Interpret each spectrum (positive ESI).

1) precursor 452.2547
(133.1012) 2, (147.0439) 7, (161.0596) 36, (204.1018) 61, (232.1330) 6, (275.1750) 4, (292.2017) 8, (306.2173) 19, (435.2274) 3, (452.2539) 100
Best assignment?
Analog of Coumaroyl,Caffeoyl-spermidine (O=C(C=Cc1ccc(O)c(O)c1)NCCCCNCCCNC(=O)C=Cc1ccc(O)cc1); mass difference -1.9793, +CH2 -O. Ion C26H34N3O4+, neutral C26H33N3O4. The link is tentative. Observed at 289 s.
Peaks:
452.2539 C26H34N3O4+ precursor
306.2173 C17H28N3O2+
292.2017 C16H26N3O2+
275.1750 C16H23N2O2+
232.1330 C14H18NO2+
204.1018 C12H14NO2+
161.0596 C10H9O2+
147.0439 C9H7O2+

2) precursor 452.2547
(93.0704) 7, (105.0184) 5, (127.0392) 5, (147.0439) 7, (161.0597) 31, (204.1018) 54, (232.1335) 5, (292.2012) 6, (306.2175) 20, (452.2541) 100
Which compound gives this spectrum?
Ion C26H34N3O4+, likely [M+H]+ of C26H33N3O4; structure open. Confidence 0.99. Observed at 291 s.
Peaks:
452.2541 C26H34N3O4+ precursor
306.2175 C17H28N3O2+
292.2012 C16H26N3O2+
232.1335 C14H18NO2+
204.1018 C12H14NO2+
161.0597 C10H9O2+
147.0439 C9H7O2+
127.0392 C6H7O3+
105.0184 C3H5O4+
93.0704 C7H9+

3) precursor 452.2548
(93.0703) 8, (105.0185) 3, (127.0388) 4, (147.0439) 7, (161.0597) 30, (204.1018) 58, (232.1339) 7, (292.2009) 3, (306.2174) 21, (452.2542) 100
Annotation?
Ion C26H34N3O4+, likely [M+H]+ of C26H33N3O4; structure open. Confidence 0.99. Observed at 292 s.
Peaks:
452.2542 C26H34N3O4+ precursor
306.2174 C17H28N3O2+
292.2009 C16H26N3O2+
232.1339 C14H18NO2+
204.1018 C12H14NO2+
161.0597 C10H9O2+
147.0439 C9H7O2+
127.0388 C6H7O3+
105.0185 C3H5O4+
93.0703 C7H9+

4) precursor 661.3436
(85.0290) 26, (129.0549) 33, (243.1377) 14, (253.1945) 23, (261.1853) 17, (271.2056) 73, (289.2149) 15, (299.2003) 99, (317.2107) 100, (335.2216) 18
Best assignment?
Ion formula C32H53O14+; adduct and structure open. Confidence 0.99. Observed at 292 s.
Peaks:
335.2216 C20H31O4+
317.2107 C20H29O3+
299.2003 C20H27O2+
271.2056 C19H27O+
261.1853 C17H25O2+
253.1945 C19H25+
243.1377 C16H19O2+
129.0549 C6H9O3+
85.0290 C4H5O2+

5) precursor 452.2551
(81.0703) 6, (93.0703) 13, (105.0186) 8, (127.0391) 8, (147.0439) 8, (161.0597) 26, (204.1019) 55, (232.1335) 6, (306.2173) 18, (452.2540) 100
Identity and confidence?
Ion C26H34N3O4+, likely [M+H]+ of C26H33N3O4; structure open. Confidence 0.99. Observed at 293 s.
Peaks:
452.2540 C26H34N3O4+ precursor
306.2173 C17H28N3O2+
232.1335 C14H18NO2+
204.1019 C12H14NO2+
161.0597 C10H9O2+
147.0439 C9H7O2+
127.0391 C6H7O3+
105.0186 C3H5O4+
93.0703 C7H9+
81.0703 C6H9+

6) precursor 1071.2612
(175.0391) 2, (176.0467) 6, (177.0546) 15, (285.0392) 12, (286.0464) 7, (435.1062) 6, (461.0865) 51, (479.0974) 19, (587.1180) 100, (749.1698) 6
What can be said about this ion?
Unknown. Observed at 295 s.

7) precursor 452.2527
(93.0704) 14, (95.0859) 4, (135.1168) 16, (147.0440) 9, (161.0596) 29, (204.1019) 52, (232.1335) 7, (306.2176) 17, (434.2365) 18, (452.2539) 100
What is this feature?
Ion C26H34N3O4+, likely [M+H]+ of C26H33N3O4; structure open. Confidence 0.97. Observed at 295 s.
Peaks:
452.2539 C26H34N3O4+ precursor
306.2176 C17H28N3O2+
232.1335 C14H18NO2+
204.1019 C12H14NO2+
161.0596 C10H9O2+
147.0440 C9H7O2+
135.1168 C10H15+
95.0859 C7H11+
93.0704 C7H9+

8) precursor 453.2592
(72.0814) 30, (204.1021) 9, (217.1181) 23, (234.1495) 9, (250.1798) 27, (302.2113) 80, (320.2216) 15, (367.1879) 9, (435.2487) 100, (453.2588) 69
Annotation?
Ion C23H37N2O7+, likely [M+H]+ of C23H36N2O7; structure open. Confidence 0.94. Observed at 298 s.
Peaks:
453.2588 C23H37N2O7+ precursor
435.2487 C23H35N2O6+
367.1879 C18H27N2O6+
320.2216 C19H30NO3+
302.2113 C19H28NO2+
250.1798 C15H24NO2+
234.1495 C14H20NO2+
217.1181 C9H17N2O4+
204.1021 C12H14NO2+
72.0814 C4H10N+

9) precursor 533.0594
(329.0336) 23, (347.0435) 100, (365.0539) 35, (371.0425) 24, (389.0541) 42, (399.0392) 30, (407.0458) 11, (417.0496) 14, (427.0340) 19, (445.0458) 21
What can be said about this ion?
Not annotated. Observed at 298 s.

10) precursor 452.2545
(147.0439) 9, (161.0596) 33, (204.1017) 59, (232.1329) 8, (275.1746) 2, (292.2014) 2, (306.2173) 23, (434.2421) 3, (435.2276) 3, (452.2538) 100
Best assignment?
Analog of Coumaroyl,Caffeoyl-spermidine (O=C(C=Cc1ccc(O)c(O)c1)NCCCCNCCCNC(=O)C=Cc1ccc(O)cc1); mass difference -1.9793, +CH2 -O. Likely C26H33N3O4, observed as [M+H]+. Treat the relationship as a lead only. Observed at 299 s.
Peaks:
452.2538 C26H34N3O4+ precursor
306.2173 C17H28N3O2+
292.2014 C16H26N3O2+
275.1746 C16H23N2O2+
232.1329 C14H18NO2+
204.1017 C12H14NO2+
161.0596 C10H9O2+
147.0439 C9H7O2+

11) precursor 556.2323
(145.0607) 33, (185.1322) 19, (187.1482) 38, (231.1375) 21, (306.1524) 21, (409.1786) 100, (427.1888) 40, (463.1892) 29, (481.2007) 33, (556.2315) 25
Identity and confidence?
Ion C25H38N3O9S+, likely [M+H]+ of C25H37N3O9S; structure open. Confidence 0.99. Observed at 300 s.
Peaks:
556.2315 C25H38N3O9S+ precursor
481.2007 C23H33N2O7S+
463.1892 C23H31N2O6S+
427.1888 C20H31N2O6S+
409.1786 C20H29N2O5S+
306.1524 C17H24NO2S+
231.1375 C15H19O2+
187.1482 C14H19+
185.1322 C14H17+
145.0607 C5H9N2O3+

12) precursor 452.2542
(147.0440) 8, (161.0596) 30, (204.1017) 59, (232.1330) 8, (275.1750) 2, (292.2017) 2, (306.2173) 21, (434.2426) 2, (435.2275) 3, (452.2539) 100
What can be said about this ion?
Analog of Coumaroyl,Caffeoyl-spermidine (O=C(C=Cc1ccc(O)c(O)c1)NCCCCNCCCNC(=O)C=Cc1ccc(O)cc1); mass difference -1.9793, +CH2 -O. Formula C26H33N3O4, [M+H]+. Treat the relationship as a lead only. Observed at 300 s.
Peaks:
452.2539 C26H34N3O4+ precursor
306.2173 C17H28N3O2+
292.2017 C16H26N3O2+
275.1750 C16H23N2O2+
232.1330 C14H18NO2+
204.1017 C12H14NO2+
161.0596 C10H9O2+
147.0440 C9H7O2+

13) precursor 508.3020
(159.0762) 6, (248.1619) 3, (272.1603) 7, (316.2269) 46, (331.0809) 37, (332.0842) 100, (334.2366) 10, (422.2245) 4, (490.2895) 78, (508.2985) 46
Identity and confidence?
No annotation. Observed at 301 s.

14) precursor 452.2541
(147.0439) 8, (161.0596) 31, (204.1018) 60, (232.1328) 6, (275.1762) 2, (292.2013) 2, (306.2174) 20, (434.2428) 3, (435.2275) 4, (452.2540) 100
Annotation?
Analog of Coumaroyl,Caffeoyl-spermidine (O=C(C=Cc1ccc(O)c(O)c1)NCCCCNCCCNC(=O)C=Cc1ccc(O)cc1); mass difference -1.9793, +CH2 -O. Formula C26H33N3O4, [M+H]+. The link is tentative. Observed at 301 s.
Peaks:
452.2540 C26H34N3O4+ precursor
306.2174 C17H28N3O2+
292.2013 C16H26N3O2+
275.1762 C16H23N2O2+
232.1328 C14H18NO2+
204.1018 C12H14NO2+
161.0596 C10H9O2+
147.0439 C9H7O2+

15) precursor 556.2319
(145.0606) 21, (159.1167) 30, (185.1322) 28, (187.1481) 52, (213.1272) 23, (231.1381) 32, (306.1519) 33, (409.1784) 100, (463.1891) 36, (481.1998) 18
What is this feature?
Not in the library, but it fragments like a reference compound (C=C1CCC2C(CSCC(NC(=O)CCC(N)C(=O)O)C(=O)NCC(=O)O)C(=O)OC2C2C(=C)CCC12) offset by +18.0106 = +H2O. That gives C25H38N3O9S+. The scaffold is a hypothesis. Observed at 302 s.
Peaks:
481.1998 C23H33N2O7S+
463.1891 C23H31N2O6S+
409.1784 C20H29N2O5S+
306.1519 C17H24NO2S+
231.1381 C15H19O2+
213.1272 C15H17O+
187.1481 C14H19+
185.1322 C14H17+
159.1167 C12H15+
145.0606 C5H9N2O3+

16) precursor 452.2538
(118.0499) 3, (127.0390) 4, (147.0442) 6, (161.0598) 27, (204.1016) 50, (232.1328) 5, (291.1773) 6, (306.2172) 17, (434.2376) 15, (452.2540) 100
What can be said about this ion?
Ion C26H34N3O4+, likely [M+H]+ of C26H33N3O4; structure open. Confidence 0.95. Observed at 303 s.
Peaks:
452.2540 C26H34N3O4+ precursor
306.2172 C17H28N3O2+
232.1328 C14H18NO2+
204.1016 C12H14NO2+
161.0598 C10H9O2+
147.0442 C9H7O2+
127.0390 C6H7O3+
118.0499 C4H8NO3+

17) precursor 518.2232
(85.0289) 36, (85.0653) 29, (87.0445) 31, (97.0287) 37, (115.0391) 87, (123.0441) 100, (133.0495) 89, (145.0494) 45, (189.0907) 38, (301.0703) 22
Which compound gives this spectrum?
Ion C23H36NO12+, likely [M+NH4]+ of C23H32O12; structure open. Confidence 0.97. Observed at 303 s.
Peaks:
189.0907 C12H13O2+
145.0494 C6H9O4+
133.0495 C5H9O4+
123.0441 C7H7O2+
115.0391 C5H7O3+
97.0287 C5H5O2+
87.0445 C4H7O2+
85.0653 C5H9O+
85.0289 C4H5O2+

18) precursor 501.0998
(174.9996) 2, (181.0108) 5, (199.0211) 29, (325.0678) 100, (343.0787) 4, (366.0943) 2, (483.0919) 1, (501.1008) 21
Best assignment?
Ion C22H22NaO12+, likely [M+Na]+ of C22H22O12; structure open. Likely class: Flavonoids. Confidence 0.97. Observed at 306 s.
Structure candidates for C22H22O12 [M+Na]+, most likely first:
Hesperetin 3'-O-glucuronide, COc1ccc(C2CC(=O)c3c(O)cc(O)cc3O2)cc1OC1OC(C(=O)O)C(O)C(O)C1O (0.13)
Hesperetin 7-O-glucuronide, COc1ccc(C2CC(=O)c3c(O)cc(OC4OC(C(=O)O)C(O)C(O)C4O)cc3O2)cc1O (0.11)
none of these (0.76)
Peaks:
501.1008 C22H22NaO12+ precursor
343.0787 C16H16NaO7+
325.0678 C16H14NaO6+
199.0211 C6H8NaO6+
181.0108 C6H6NaO5+

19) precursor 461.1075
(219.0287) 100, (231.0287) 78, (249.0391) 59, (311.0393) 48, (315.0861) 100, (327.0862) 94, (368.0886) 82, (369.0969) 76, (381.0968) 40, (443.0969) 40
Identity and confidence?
Ion formula C22H21O11+; adduct and structure open. Confidence 1.00. Observed at 308 s.
Peaks:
443.0969 C22H19O10+
381.0968 C21H17O7+
369.0969 C20H17O7+
368.0886 C20H16O7+•
327.0862 C18H15O6+
315.0861 C17H15O6+
311.0393 C13H11O9+
249.0391 C12H9O6+
231.0287 C12H7O5+
219.0287 C11H7O5+

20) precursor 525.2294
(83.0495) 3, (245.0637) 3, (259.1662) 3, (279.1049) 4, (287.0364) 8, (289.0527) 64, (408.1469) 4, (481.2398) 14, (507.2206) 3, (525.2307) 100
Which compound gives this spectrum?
Ion C24H38NaO11+, likely [M+Na]+ of C24H38O11; structure open. Confidence 0.93. Observed at 315 s.
Peaks:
525.2307 C24H38NaO11+ precursor
507.2206 C24H36NaO10+
481.2398 C23H38NaO9+
289.0527 C9H14NaO9+
287.0364 C9H12NaO9+
279.1049 C9H20NaO8+
259.1662 C15H24NaO2+
245.0637 C8H14NaO7+
83.0495 C5H7O+

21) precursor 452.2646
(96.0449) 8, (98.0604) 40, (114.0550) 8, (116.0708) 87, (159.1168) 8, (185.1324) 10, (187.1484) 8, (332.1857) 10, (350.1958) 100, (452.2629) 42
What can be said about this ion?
Ion formula C24H38NO7+; adduct and structure open. Confidence 0.94. Observed at 317 s.
Peaks:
452.2629 C24H38NO7+ precursor
350.1958 C19H28NO5+
332.1857 C19H26NO4+
187.1484 C14H19+
185.1324 C14H17+
159.1168 C12H15+
116.0708 C5H10NO2+
114.0550 C5H8NO2+
98.0604 C5H8NO+
96.0449 C5H6NO+

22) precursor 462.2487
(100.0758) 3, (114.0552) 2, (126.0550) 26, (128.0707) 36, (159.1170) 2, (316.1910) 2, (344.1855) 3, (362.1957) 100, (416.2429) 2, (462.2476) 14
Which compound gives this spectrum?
Ion C25H36NO7+, likely [M+H]+ of C25H35NO7; structure open. Confidence 0.94. Observed at 320 s.
Peaks:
462.2476 C25H36NO7+ precursor
362.1957 C20H28NO5+
128.0707 C6H10NO2+
126.0550 C6H8NO2+

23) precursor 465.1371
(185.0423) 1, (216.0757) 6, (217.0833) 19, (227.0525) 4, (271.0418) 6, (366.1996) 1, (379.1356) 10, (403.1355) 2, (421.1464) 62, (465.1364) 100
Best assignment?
Ion C20H26NaO11+, likely [M+Na]+ of C20H26O11; structure open. Confidence 0.97. Observed at 323 s.
Structure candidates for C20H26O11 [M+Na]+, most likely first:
CC=Cc1cc(OC)c(OC2OC(COC(=O)CC(=O)O)C(O)C(O)C2O)c(OC)c1 (in silico) (0.18)
none of these (0.82)
Peaks:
465.1364 C20H26NaO11+ precursor
421.1464 C19H26NaO9+
379.1356 C17H24NaO8+
271.0418 C9H12NaO8+
227.0525 C8H12NaO6+
217.0833 C11H14NaO3+

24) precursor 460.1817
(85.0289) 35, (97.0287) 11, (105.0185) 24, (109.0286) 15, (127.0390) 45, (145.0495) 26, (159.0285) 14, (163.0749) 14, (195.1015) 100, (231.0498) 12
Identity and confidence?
Ion C20H30NO11+, likely [M+NH4]+ of C20H26O11; structure open. Confidence 0.99. Observed at 324 s.
Structure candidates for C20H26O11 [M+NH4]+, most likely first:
C=CCc1cc(OC)c(OC2OC(COC(=O)CC(=O)O)C(O)C(O)C2O)c(OC)c1 (in silico) (0.11)
none of these (0.89)
Peaks:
231.0498 C9H11O7+
195.1015 C11H15O3+
163.0749 C10H11O2+
159.0285 C6H7O5+
145.0495 C6H9O4+
127.0390 C6H7O3+
109.0286 C6H5O2+
105.0185 C3H5O4+
97.0287 C5H5O2+
85.0289 C4H5O2+

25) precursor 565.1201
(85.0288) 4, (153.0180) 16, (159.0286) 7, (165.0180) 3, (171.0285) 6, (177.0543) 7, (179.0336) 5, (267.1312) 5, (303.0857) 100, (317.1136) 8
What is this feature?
Ion C25H25O15+, likely [M+H]+ of C25H24O15; structure open. Likely class: Flavonoids. Confidence 0.95. Observed at 324 s.
Peaks:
303.0857 C16H15O6+
179.0336 C9H7O4+
177.0543 C10H9O3+
171.0285 C7H7O5+
159.0286 C6H7O5+
153.0180 C7H5O4+

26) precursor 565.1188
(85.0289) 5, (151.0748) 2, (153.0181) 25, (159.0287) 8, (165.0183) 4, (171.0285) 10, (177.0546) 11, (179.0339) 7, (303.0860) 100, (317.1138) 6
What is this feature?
Ion C25H25O15+, likely [M+H]+ of C25H24O15; structure open. Confidence 0.95. Observed at 325 s.
Peaks:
303.0860 C16H15O6+
179.0339 C9H7O4+
177.0546 C10H9O3+
171.0285 C7H7O5+
159.0287 C6H7O5+
153.0181 C7H5O4+
85.0289 C4H5O2+

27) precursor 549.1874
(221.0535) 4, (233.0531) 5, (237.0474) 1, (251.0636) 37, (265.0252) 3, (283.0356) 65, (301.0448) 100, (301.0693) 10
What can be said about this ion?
Unknown. Observed at 328 s.

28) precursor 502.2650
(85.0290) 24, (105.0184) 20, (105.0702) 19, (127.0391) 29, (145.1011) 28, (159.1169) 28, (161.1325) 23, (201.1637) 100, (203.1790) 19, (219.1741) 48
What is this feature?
Ion C24H40NO10+, likely [M+NH4]+ of C24H36O10; structure open. Likely class: Prenol lipids. Confidence 0.98. Observed at 328 s.
Peaks:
219.1741 C15H23O+
203.1790 C15H23+
201.1637 C15H21+
161.1325 C12H17+
159.1169 C12H15+
145.1011 C11H13+
127.0391 C6H7O3+
105.0702 C8H9+
105.0184 C3H5O4+
85.0290 C4H5O2+

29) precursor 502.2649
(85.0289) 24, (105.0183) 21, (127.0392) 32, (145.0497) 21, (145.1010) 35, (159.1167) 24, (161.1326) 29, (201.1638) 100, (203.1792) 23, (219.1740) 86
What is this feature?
Ion C24H40NO10+, likely [M+NH4]+ of C24H36O10; structure open. Confidence 0.98. Observed at 329 s.
Peaks:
219.1740 C15H23O+
203.1792 C15H23+
201.1638 C15H21+
161.1326 C12H17+
159.1167 C12H15+
145.1010 C11H13+
145.0497 C6H9O4+
127.0392 C6H7O3+
105.0183 C3H5O4+
85.0289 C4H5O2+

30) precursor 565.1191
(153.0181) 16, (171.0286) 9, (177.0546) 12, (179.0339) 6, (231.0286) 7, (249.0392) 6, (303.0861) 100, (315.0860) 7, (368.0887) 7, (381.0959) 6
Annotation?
Ion C25H25O15+, likely [M+H]+ of C25H24O15; structure open. Confidence 0.95. Observed at 332 s.
Peaks:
381.0959 C21H17O7+
315.0860 C17H15O6+
303.0861 C16H15O6+
249.0392 C12H9O6+
231.0286 C12H7O5+
179.0339 C9H7O4+
177.0546 C10H9O3+
171.0286 C7H7O5+
153.0181 C7H5O4+

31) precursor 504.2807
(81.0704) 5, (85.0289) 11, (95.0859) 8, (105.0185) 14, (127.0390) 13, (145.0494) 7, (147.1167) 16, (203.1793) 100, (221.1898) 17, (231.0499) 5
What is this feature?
Ion C24H42NO10+, likely [M+NH4]+ of C24H38O10; structure open. Confidence 0.99. Observed at 333 s.
Peaks:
231.0499 C9H11O7+
221.1898 C15H25O+
203.1793 C15H23+
147.1167 C11H15+
145.0494 C6H9O4+
127.0390 C6H7O3+
105.0185 C3H5O4+
95.0859 C7H11+
85.0289 C4H5O2+
81.0704 C6H9+

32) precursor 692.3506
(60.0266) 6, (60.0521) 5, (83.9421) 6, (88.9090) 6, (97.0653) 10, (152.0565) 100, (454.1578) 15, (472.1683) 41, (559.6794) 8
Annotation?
No annotation. Observed at 333 s.

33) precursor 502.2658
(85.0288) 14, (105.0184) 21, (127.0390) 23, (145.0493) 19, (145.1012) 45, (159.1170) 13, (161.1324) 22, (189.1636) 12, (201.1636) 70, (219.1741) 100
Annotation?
Ion C24H40NO10+, likely [M+NH4]+ of C24H36O10; structure open. Confidence 0.97. Observed at 333 s.
Peaks:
219.1741 C15H23O+
201.1636 C15H21+
189.1636 C14H21+
161.1324 C12H17+
159.1170 C12H15+
145.1012 C11H13+
145.0493 C6H9O4+
127.0390 C6H7O3+
105.0184 C3H5O4+
85.0288 C4H5O2+

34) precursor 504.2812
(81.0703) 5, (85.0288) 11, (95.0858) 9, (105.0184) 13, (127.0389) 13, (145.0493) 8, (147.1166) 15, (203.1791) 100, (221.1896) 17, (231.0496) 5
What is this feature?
Ion C24H42NO10+, likely [M+NH4]+ of C24H38O10; structure open. Likely class: Prenol lipids. Confidence 0.99. Observed at 333 s.
Peaks:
231.0496 C9H11O7+
221.1896 C15H25O+
203.1791 C15H23+
147.1166 C11H15+
145.0493 C6H9O4+
127.0389 C6H7O3+
105.0184 C3H5O4+
95.0858 C7H11+
85.0288 C4H5O2+
81.0703 C6H9+

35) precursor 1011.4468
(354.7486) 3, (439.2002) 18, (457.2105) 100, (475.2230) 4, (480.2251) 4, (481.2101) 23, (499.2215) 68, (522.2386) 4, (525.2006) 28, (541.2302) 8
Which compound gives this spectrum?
Unknown. Observed at 335 s.

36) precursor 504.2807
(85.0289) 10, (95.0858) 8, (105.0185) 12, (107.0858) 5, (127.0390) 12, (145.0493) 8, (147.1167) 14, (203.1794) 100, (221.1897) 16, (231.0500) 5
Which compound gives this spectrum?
Ion C24H42NO10+, likely [M+NH4]+ of C24H38O10; structure open. Confidence 0.99. Observed at 335 s.
Peaks:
231.0500 C9H11O7+
221.1897 C15H25O+
203.1794 C15H23+
147.1167 C11H15+
145.0493 C6H9O4+
127.0390 C6H7O3+
107.0858 C8H11+
105.0185 C3H5O4+
95.0858 C7H11+
85.0289 C4H5O2+

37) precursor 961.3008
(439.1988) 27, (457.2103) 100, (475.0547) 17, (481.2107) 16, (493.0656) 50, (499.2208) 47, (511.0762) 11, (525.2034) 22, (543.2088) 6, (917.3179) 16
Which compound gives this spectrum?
No annotation. Observed at 335 s.

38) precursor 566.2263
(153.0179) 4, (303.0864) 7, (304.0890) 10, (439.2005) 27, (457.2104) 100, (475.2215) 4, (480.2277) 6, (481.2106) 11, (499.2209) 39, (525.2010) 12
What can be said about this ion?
No confident match or formula. Observed at 335 s.

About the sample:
Organism: Tanacetum parthenium
Acquired on: Orbitrap Fusion
Sample: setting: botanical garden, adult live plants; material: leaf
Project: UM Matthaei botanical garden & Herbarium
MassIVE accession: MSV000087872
